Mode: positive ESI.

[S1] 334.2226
VS (over 60%): 111.0440 [C6H7O2+]; 115.0756 [C6H11O2+]; 161.0812 [C7H13O4+ (C9H19NO2 lost)]; 299.2002; 303.1802 [C15H27O6+ (CH5N lost)] | S (25 to 60%): 81.0701 [C6H9+]; 125.0961 [C8H13O+]; 129.0546 [C6H9O3+]; 143.0701 [C7H11O3+ (C9H21NO3 lost)]; 147.1172 [C11H15+ (C5H17NO6 lost)]; 157.1223 [C9H17O2+ (C7H15NO4 lost)]; 193.1225; 271.2066; 285.1704 [C15H25O5+ (CH7NO lost)]; 288.2033; 317.1746; 317.2112 | M (5 to 25%): 157.1015 [C12H13+ (C4H19NO6 lost)]
Call: Ion C16H32NO6+, likely [M+NH4]+ of C16H28O6; structure open. Likely class: Fatty Acyls. (p = 0.95). Eluted at 597 s.

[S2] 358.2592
VS (over 60%): 123.0804 [C8H11O+]; 137.0961 [C9H13O+]; 291.1952 [C18H27O3+ (CH9NO2 lost)] | S (25 to 60%): 273.1846 [C18H25O2+ (CH11NO3 lost)]; 323.2218 [C19H31O4+ (H2O + NH3 lost)] | M (5 to 25%): 81.0701 [C6H9+]; 95.0491 [C6H7O+]; 95.0856 [C7H11+]; 107.0491 [C7H7O+]; 109.0648 [C7H9O+]; 149.0963 [C10H13O+]; 163.1116 [C11H15O+ (C8H21NO4 lost)]; 191.1066 [C12H15O2+ (C7H21NO3 lost)]; 193.1224 [C12H17O2+ (C7H19NO3 lost)]; 205.1225; 223.1329; 231.1743 [C16H23O+ (C3H13NO4 lost)]; 237.1483
Call: Ion C19H36NO5+, likely [M+NH4]+ of C19H32O5; structure open. (p = 0.99). Eluted at 593 s.

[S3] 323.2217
VS (over 60%): 109.1012 [C8H13+]; 179.1067 [C11H15O2+ (C8H16O2 lost)]; 245.1901 [C17H25O+ (C2H6O3 lost)]; 273.1846 [C18H25O2+ (CH6O2 lost)]; 291.1950 [C18H27O3+ (CH4O lost)] | S (25 to 60%): 107.0855 [C8H11+]; 123.0805 [C8H11O+]; 133.1012 [C10H13+ (C9H18O4 lost)]; 151.1120 [C10H15O+ (C9H16O3 lost)]; 227.1796 [C17H23+ (C2H8O4 lost)] | M (5 to 25%): 81.0700 [C6H9+]; 93.0699 [C7H9+]; 95.0492 [C6H7O+]; 95.0858 [C7H11+]; 109.0649 [C7H9O+]; 137.0961 [C9H13O+ (C10H18O3 lost)]; 171.1165 [C13H15+ (C6H16O4 lost)]; 323.2201 [C19H31O4+ (precursor)]
Call: Best ion formula, uncertain: C19H31O4+. (p = 0.89). Eluted at 593 s.

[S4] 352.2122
VS (over 60%): 95.0855 [C7H11+]; 257.1533 [C17H21O2+ (C2H9NO3 lost)]; 275.1643 [C17H23O3+ (C2H7NO2 lost)]; 285.1480 [C18H21O3+ (CH9NO2 lost)]; 303.1590 [C18H23O4+ (CH7NO lost)]; 335.2943 | S (25 to 60%): 81.0701 [C6H9+]; 109.1011 [C8H13+]; 231.1744 [C16H23O+ (C3H7NO4 lost)]; 271.1696 [C18H23O2+ (CH7NO3 lost)]; 317.1742 [C19H25O4+ (H2O + NH3 lost)]; 317.2109; 335.1850 [C19H27O5+ (NH3 lost)]; 352.2111 [C19H30NO5+ (precursor)] | M (5 to 25%): 83.0856 [C6H11+]; 121.1011 [C9H13+]; 229.1585 [C16H21O+ (C3H9NO4 lost)]; 243.1755
Call: Ion C19H30NO5+, likely [M+NH4]+ of C19H26O5; structure open. (p = 0.96). Eluted at 592 s.

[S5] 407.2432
VS (over 60%): 357.2062 [C22H29O4+ (CH6O2 lost)] | S (25 to 60%): 287.1277; 301.1795 [C19H25O3+ (C4H10O3 lost)]; 329.2110 [C21H29O3+ (C2H6O3 lost)] | M (5 to 25%): 121.0645 [C8H9O+]; 157.1010 [C12H13+]; 171.1170 [C13H15+]; 175.1118 [C12H15O+]; 185.0961 [C13H13O+]; 185.1327 [C14H17+]; 203.1065 [C13H15O2+]; 213.1271 [C15H17O+ (C8H18O5 lost)]; 231.1020 [C14H15O3+ (C9H20O3 lost)]; 241.1221; 259.1329 [C16H19O3+ (C7H16O3 lost)]; 311.1999 [C21H27O2+ (C2H8O4 lost)]; 339.1956 [C22H27O3+ (CH8O3 lost)]; 375.2180 [C22H31O5+ (CH4O lost)]
Call: Ion C23H35O6+, likely [M+H]+ of C23H34O6; structure open. (p = 0.90). Eluted at 595 s.

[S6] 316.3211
VS (over 60%): 316.3208 [C19H42NO2+ (precursor)] | M (5 to 25%): 88.0757; 106.0863 | W (up to 5%): 85.1013 [C6H13+]; 298.3102 [C19H40NO+ (H2O lost)]
Call: The ion is C19H42NO2+. (p = 1.00). Eluted at 592 s.

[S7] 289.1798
VS (over 60%): 289.1796 [C18H25O3+ (precursor)] | S (25 to 60%): 229.1224 [C15H17O2+ (C3H8O lost)]; 229.1584 [C16H21O+ (C2H4O2 lost)]; 271.1691 [C18H23O2+ (H2O lost)] | M (5 to 25%): 109.1013 [C8H13+ (C10H12O3 lost)]; 159.1170 [C12H15+ (C6H10O3 lost)]; 165.0902 [C10H13O2+ (C8H12O lost)]; 171.1173 [C13H15+ (C5H10O3 lost)]; 173.0962 [C12H13O+ (C6H12O2 lost)]; 173.1327 [C13H17+ (C5H8O3 lost)]; 185.1326 [C14H17+ (C4H8O3 lost)]; 187.1120 [C13H15O+ (C5H10O2 lost)]; 187.1477 [C14H19+ (C4H6O3 lost)]; 189.1273 [C13H17O+ (C5H8O2 lost)]; 201.1267 [C14H17O+ (C4H8O2 lost)]; 211.1473 [C16H19+ (C2H6O3 lost)]; 243.1752 [C17H23O+ (CH2O2 lost)]; 257.1176
Call: The ion is C18H25O3+. (p = 1.00). Eluted at 587 s.

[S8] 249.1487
VS (over 60%): 85.0649 [C5H9O+ (C10H12O2 lost)] | S (25 to 60%): 135.0804 [C9H11O+ (C6H10O2 lost)]; 149.0599 [C9H9O2+ (C6H12O lost)] | M (5 to 25%): 107.0491 [C7H7O+ (C8H14O2 lost)]; 121.1011 [C9H13+ (C6H8O3 lost)]; 147.0798 [C10H11O+ (C5H10O2 lost)]; 147.1169 [C11H15+ (C4H6O3 lost)]; 161.1326 [C12H17+ (C3H4O3 lost)]; 175.1118 [C12H15O+ (C3H6O2 lost)]; 189.0909 [C12H13O2+ (C3H8O lost)]; 189.1276 [C13H17O+ (C2H4O2 lost)]; 217.1228 [C14H17O2+ (CH4O lost)]; 231.1381 [C15H19O2+ (H2O lost)]; 249.1514 [C15H21O3+ (precursor)] | W (up to 5%): 107.0856; 119.0857; 133.1015 [C10H13+ (C5H8O3 lost)]; 157.1014 [C12H13+ (C3H8O3 lost)]
Call: The ion is C15H21O3+. (p = 1.00). Eluted at 586 s.

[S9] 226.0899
VS (over 60%): 141.0005 [C6H5O2S+ (C5H11N lost)]; 184.0427 [C8H10NO2S+ (C3H6 lost)] | M (5 to 25%): 95.0492 [C6H7O+ (C5H9NOS lost)]; 114.9563; 132.9667; 161.9696 | W (up to 5%): 77.0389; 81.0338; 84.9598; 91.0542; 115.9639; 116.9719; 143.9968; 162.0077; 226.0899 [C11H16NO2S+ (precursor)]
Call: Ion C11H16NO2S+, likely [M+H]+ of C11H15NO2S; structure open. (p = 0.93). Eluted at 583 s.
Structure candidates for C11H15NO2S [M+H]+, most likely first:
- N-pent-4-en-2-ylbenzenesulfonamide, C=CCC(C)NS(=O)(=O)c1ccccc1 (16%)
- other (84%)

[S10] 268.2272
VS (over 60%): 81.0701 [C6H9+ (C10H21NO2 lost)]; 95.0855 [C7H11+ (C9H19NO2 lost)]; 109.1012 [C8H13+ (C8H17NO2 lost)] | S (25 to 60%): 121.1012 [C9H13+ (C7H17NO2 lost)]; 123.1168 [C9H15+ (C7H15NO2 lost)]; 135.1168 [C10H15+ (C6H15NO2 lost)]; 251.2005 [C16H27O2+ (NH3 lost)] | M (5 to 25%): 79.0544 [C6H7+ (C10H23NO2 lost)]; 83.0856 [C6H11+ (C10H19NO2 lost)]; 93.0700 [C7H9+ (C9H21NO2 lost)]; 97.1011 [C7H13+ (C9H17NO2 lost)]; 107.0856 [C8H11+ (C8H19NO2 lost)]; 133.1012 [C10H13+ (C6H17NO2 lost)]; 149.1326 [C11H17+ (C5H13NO2 lost)]; 205.1955 [C15H25+ (CH5NO2 lost)]; 215.1792 [C16H23+ (2 H2O + NH3 lost)]; 233.1901 [C16H25O+ (H2O + NH3 lost)]; 268.2270 [C16H30NO2+ (precursor)]
Call: The ion is C16H30NO2+. (p = 0.97). Eluted at 583 s.

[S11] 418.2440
VS (over 60%): 201.1121 [C10H17O4+]; 401.2172 [C20H33O8+ (NH3 lost)] | S (25 to 60%): 111.0440 [C6H7O2+] | M (5 to 25%): 101.0597 [C5H9O2+]; 129.0546 [C6H9O3+]; 147.0653 [C6H11O4+]; 183.1016 [C10H15O3+]; 255.1588 [C14H23O4+ (C6H13NO4 lost)]; 273.1695 [C14H25O5+ (C6H11NO3 lost)] | W (up to 5%): 83.0492 [C5H7O+]; 165.0908
Call: The ion is C20H36NO8+. (p = 1.00). Eluted at 584 s.

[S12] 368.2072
VS (over 60%): 319.1538 [C18H23O5+ (CH7NO lost)] | S (25 to 60%): 273.1484 [C17H21O3+ (C2H9NO3 lost)]; 337.1644 [C18H25O6+ (CH5N lost)]; 351.1804 [C19H27O6+ (NH3 lost)]; 368.2087 [C19H30NO6+ (precursor)] | M (5 to 25%): 150.1277 [C10H16N+]; 219.1743 [C15H23O+ (C4H7NO5 lost)]; 231.1379 [C15H19O2+ (C4H11NO4 lost)]; 255.1377 [C17H19O2+ (C2H11NO4 lost)]; 291.1588 [C17H23O4+ (C2H7NO2 lost)]; 305.2106 | W (up to 5%): 203.1434; 227.1434 [C16H19O+ (C3H11NO5 lost)]; 245.1530 [C16H21O2+ (C3H9NO4 lost)]; 263.2003; 287.1995; 301.1428; 333.2067
Call: Ion C19H30NO6+, likely [M+NH4]+ of C19H26O6; structure open. (p = 0.99). Eluted at 584 s.

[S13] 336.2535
VS (over 60%): 301.2153 [C20H29O2+ (H2O + NH3 lost)]; 319.2269 [C20H31O3+ (NH3 lost)]; 336.2545 [C20H34NO3+ (precursor)] | S (25 to 60%): 283.2049 [C20H27O+ (2 H2O + NH3 lost)] | M (5 to 25%): 109.1011 [C8H13+]; 121.1013 [C9H13+]; 127.0757 [C7H11O2+]; 135.1171 [C10H15+]; 143.1067 [C8H15O2+ (C12H19NO lost)]; 175.1485 [C13H19+ (C7H15NO3 lost)]; 199.1486; 213.1638; 235.1698 [C15H23O2+ (C5H11NO lost)]; 259.2057 [C18H27O+ (C2H7NO2 lost)]; 273.1849 [C18H25O2+ (C2H9NO lost)]; 301.1801; 304.1617; 319.1902
Call: The ion is C20H34NO3+. (p = 1.00). Eluted at 583 s.

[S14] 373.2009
VS (over 60%): 373.1996 [C22H29O5+ (precursor)] | M (5 to 25%): 107.0855 [C8H11+]; 119.0855 [C9H11+]; 121.1011 [C9H13+]; 133.1014 [C10H13+]; 135.0803 [C9H11O+]; 145.1012 [C11H13+]; 183.1169 [C14H15+ (C8H14O5 lost)]; 195.1157; 197.1319 [C15H17+ (C7H12O5 lost)]; 209.1329 [C16H17+ (C6H12O5 lost)]; 253.1584 [C18H21O+ (C4H8O4 lost)]; 267.1745 [C19H23O+ (C3H6O4 lost)]; 313.1797 [C20H25O3+ (C2H4O2 lost)]; 327.1955 [C21H27O3+ (CH2O2 lost)]; 341.1755 [C21H25O4+ (CH4O lost)]; 355.1900 [C22H27O4+ (H2O lost)]; 355.2273
Call: The ion is C22H29O5+. (p = 1.00). Eluted at 587 s.

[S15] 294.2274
VS (over 60%): 87.0441 [C4H7O2+]; 115.1117 [C7H15O+ (C7H17NO4 lost)]; 173.1534 [C10H21O2+ (C4H11NO3 lost)] | S (25 to 60%): 248.1726; 276.1676 | M (5 to 25%): 93.0700 [C7H9+]; 115.0386 [C5H7O3+ (C9H25NO2 lost)]; 117.0909 [C6H13O2+ (C8H19NO3 lost)]; 121.1010 [C9H13+ (C5H19NO5 lost)]; 131.0854 [C10H11+ (C4H21NO5 lost)]; 132.0891; 192.1107; 194.1255; 204.1108; 217.1223; 220.1792; 249.2057 [C13H29O4+ (CH3NO lost)]; 277.2181
Call: Ion C14H32NO5+, likely [M+NH4]+ of C14H28O5; structure open. (p = 0.90). Eluted at 590 s.
Structure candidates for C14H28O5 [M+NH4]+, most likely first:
- 2-[2-(2-butoxypropoxy)propoxy]propyl formate, CCCCOC(C)COC(C)COC(C)COC=O (9%)
- CCCCOCC(C)OCC(C)OCC(C)OC=O (in silico) (7%)
- CCCCOCCCOCCCOCCCOC=O (in silico) (3%)
- 2-[2-(2-butan-2-yloxypropoxy)propoxy]propyl formate, CCC(C)OC(C)COC(C)COC(C)COC=O (3%)
- other (78%)

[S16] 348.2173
VS (over 60%): 348.2178 [C20H30NO4+ (precursor)] | S (25 to 60%): 111.0441 [C6H7O2+]; 129.0545 [C6H9O3+]; 153.1275 [C10H17O+ (C10H13NO3 lost)]; 161.0809 [C7H13O4+ (C13H17N lost)] | M (5 to 25%): 83.0493 [C5H7O+]; 101.0597 [C5H9O2+]; 115.0754 [C6H11O2+]; 135.1168 [C10H15+]; 143.0704 [C7H11O3+]; 147.0653 [C6H11O4+]; 185.1536 [C11H21O2+ (C9H9NO2 lost)]; 281.1745 [C16H25O4+ (C4H5N lost)]; 285.1851 [C19H25O2+ (CH5NO2 lost)]; 299.1856; 313.1732; 330.2096; 331.1895 [C20H27O4+ (NH3 lost)]
Call: The ion is C20H30NO4+. (p = 0.99). Eluted at 580 s.

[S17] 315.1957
VS (over 60%): 149.0598 [C9H9O2+ (C11H18O lost)] | S (25 to 60%): 105.0335 [C7H5O+] | M (5 to 25%): 109.1012 [C8H13+]; 185.0961 [C13H13O+ (C7H14O2 lost)]; 195.1168 [C15H15+ (C5H12O3 lost)]; 197.1323 [C15H17+ (C5H10O3 lost)]; 211.1119 [C15H15O+ (C5H12O2 lost)]; 223.1119; 241.1222 [C16H17O2+ (C4H10O lost)]; 261.1634 [C20H21+ (3 H2O lost)]; 269.1898 [C19H25O+ (CH2O2 lost)]; 279.1733 [C20H23O+ (2 H2O lost)]; 297.1840 [C20H25O2+ (H2O lost)]; 315.1955 [C20H27O3+ (precursor)] | W (up to 5%): 209.1329 [C16H17+ (C4H10O3 lost)]; 213.1275; 237.1278 [C17H17O+ (C3H10O2 lost)]; 251.1792
Call: The ion is C20H27O3+. (p = 1.00). Eluted at 594 s.

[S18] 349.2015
VS (over 60%): 149.0963 [C10H13O+]; 175.0751 [C11H11O2+ (C9H18O3 lost)]; 190.0992 [C12H14O2+•]; 271.1690 [C18H23O2+ (C2H6O3 lost)]; 349.2004 [C20H29O5+ (precursor)] | S (25 to 60%): 95.0856 [C7H11+]; 147.0803 [C10H11O+]; 173.1327 [C13H17+ (C7H12O5 lost)]; 189.0911 [C12H13O2+ (C8H16O3 lost)]; 222.1258 [C13H18O3+•]; 243.1743 [C17H23O+ (C3H6O4 lost)]; 257.1536 [C17H21O2+ (C3H8O3 lost)]; 289.1795 [C18H25O3+ (C2H4O2 lost)]; 299.1620; 303.1958 [C19H27O3+ (CH2O2 lost)]; 313.1790 [C20H25O3+ (2 H2O lost)]; 317.1746 [C19H25O4+ (CH4O lost)]; 331.1895 [C20H27O4+ (H2O lost)]
Call: Ion C20H29O5+, likely [M+H]+ of C20H28O5; structure open. (p = 0.85). Eluted at 587 s.

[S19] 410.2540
VS (over 60%): 361.2016 [C21H29O5+ (CH7NO lost)] | S (25 to 60%): 273.1847 [C18H25O2+ (C4H11NO4 lost)] | M (5 to 25%): 109.1012 [C8H13+]; 121.1011 [C9H13+]; 133.1013 [C10H13+]; 159.1168 [C12H15+]; 161.1327 [C12H17+]; 187.1118 [C13H15O+]; 201.1275 [C14H17O+]; 229.1229; 235.1694 [C15H23O2+ (C7H13NO4 lost)]; 247.1329 [C15H19O3+ (C7H17NO3 lost)]; 287.2006 [C19H27O2+ (C3H9NO4 lost)]; 301.1804 [C19H25O3+ (C3H11NO3 lost)]; 315.1953 [C20H27O3+ (C2H9NO3 lost)]; 329.1738 [C20H25O4+ (C2H11NO2 lost)]; 343.1885; 375.2157 [C22H31O5+ (H2O + NH3 lost)]
Call: Ion C22H36NO6+, likely [M+NH4]+ of C22H32O6; structure open. (p = 0.98). Eluted at 599 s.

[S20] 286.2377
VS (over 60%): 254.2114 [C15H28NO2+ (CH4O lost)] | M (5 to 25%): 81.0701 [C6H9+]; 95.0856 [C7H11+ (C9H21NO3 lost)]; 109.1012 [C8H13+ (C8H19NO3 lost)]; 121.1013 [C9H13+ (C7H19NO3 lost)]; 135.1168 [C10H15+ (C6H17NO3 lost)]; 191.1795 [C14H23+ (C2H9NO3 lost)]; 208.2061 [C14H26N+ (C2H6O3 lost)]; 209.1901 [C14H25O+ (C2H7NO2 lost)]; 236.2008 [C15H26NO+ (CH6O2 lost)] | W (up to 5%): 83.0857 [C6H11+]; 97.1012; 107.0856; 138.1277; 149.1325; 152.1434 [C10H18N+ (C6H14O3 lost)]; 201.1637; 226.2166
Call: Ion C16H32NO3+, likely [M+H]+ of C16H31NO3; structure open. (p = 0.99). Eluted at 599 s.

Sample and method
Source given for the study: environmental samples
MS platform: Q Exactive
This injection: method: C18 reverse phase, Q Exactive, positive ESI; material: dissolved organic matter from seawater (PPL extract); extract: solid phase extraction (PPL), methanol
Title: Lab ETNP 2017 and 2018
